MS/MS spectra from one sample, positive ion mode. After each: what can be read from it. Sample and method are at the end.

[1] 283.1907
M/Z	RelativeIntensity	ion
53.9572	2.8
57.0704	9.3	C4H9+
58.9303	2.7
60.0449	3.6
80.9481	21.9
83.0857	9.4	C6H11+
95.0855	4.9	C7H11+
95.9492	3.6
102.0319	3.3
109.1013	14.9	C8H13+
111.0804	4.1	C7H11O+
135.0809	13.8	C9H11O+
137.0965	10.5	C9H13O+
139.0758	11.1	C8H11O2+
149.1328	14.6	C11H17+
151.1483	8.3	C11H19+
167.1431	5.9	C11H19O+
175.1484	3.8
191.1438	3.8
193.1594	5.2	C13H21O+
195.1385	100.0	C12H19O2+
196.1420	7.0
228.8806	3.7
237.1856	3.8
283.1916	7.2	C16H27O4+ (precursor)
Result: Ion formula C16H27O4+; adduct and structure open. Estimated probability 0.97. Elutes at 310 s.

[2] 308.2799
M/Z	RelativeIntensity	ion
57.0704	32.6	C4H9+
58.9206	5.5
63.0182	6.2
71.0859	34.8	C5H11+
80.9480	7.9
83.0858	10.3	C6H11+
85.1013	33.9	C6H13+
87.9265	7.2
89.0599	100.0
90.9768	12.2
99.1170	8.3	C7H15+
133.0864	20.4
151.0968	76.8	C6H15O4+
165.0910	6.3
175.9094	6.9
242.0148	7.1
269.0410	6.5
291.2537	16.6	C16H35O4+
Result: Likely formula C16H34O4 ([M+NH4]+, ion C16H38NO4+). Estimated probability 0.97. Elutes at 323 s.
Possible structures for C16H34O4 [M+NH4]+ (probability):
2-[2-(2-decoxyethoxy)ethoxy]ethanol, CCCCCCCCCCOCCOCCOCCO, p=49%
2-[2-[2-(8-methylnonoxy)ethoxy]ethoxy]ethanol, CC(C)CCCCCCCOCCOCCOCCO, p=14%
2-[2-[2-(3-methylnonoxy)ethoxy]ethoxy]ethanol, CCCCCCC(C)CCOCCOCCOCCO, p=6%
2-[2-[2-(7-methylnonoxy)ethoxy]ethoxy]ethanol, CCC(C)CCCCCCOCCOCCOCCO, p=4%
other, p=27%

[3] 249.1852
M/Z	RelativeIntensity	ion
50.9630	1.2
57.0704	16.9	C4H9+
59.0469	1.2
72.0861	1.5
90.0811	1.5
90.9767	2.1
91.8904	2.1
94.0589	1.6
99.0437	1.7
115.1439	1.4
119.9768	1.7
121.1015	2.0
133.0653	3.1	C9H9O+
134.9843	1.8
137.0602	11.7	C8H9O2+
160.9441	1.7
193.1230	74.7	C12H17O2+
194.1264	12.5
249.1852	100.0	C16H25O2+ (precursor)
Result: Likely formula C16H24O2 ([M+H]+, ion C16H25O2+). Estimated probability 0.97. Elutes at 324 s.
Possible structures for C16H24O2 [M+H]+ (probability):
3',5'-Bis(tert-butyl)-4'-hydroxyacetophenone, CC(=O)c1cc(C(C)(C)C)c(O)c(C(C)(C)C)c1, p=42%
1-(3,5-dibutyl-4-hydroxyphenyl)ethanone, CCCCc1cc(C(C)=O)cc(CCCC)c1O, p=3%
other, p=55%

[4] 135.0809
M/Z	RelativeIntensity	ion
53.0391	4.0
91.0007	2.2
91.0544	4.8	C7H7+
95.0493	76.8	C6H7O+
96.0526	5.6
96.8673	2.0
105.0448	5.2
107.0493	100.0	C7H7O+
107.0856	6.5	C8H11+
108.0527	8.7
135.0808	74.6	C9H11O+ (precursor)
Result: Ion formula C9H11O+; adduct and structure open. Class: Phenol ethers. Estimated probability 1.00. Elutes at 376 s.
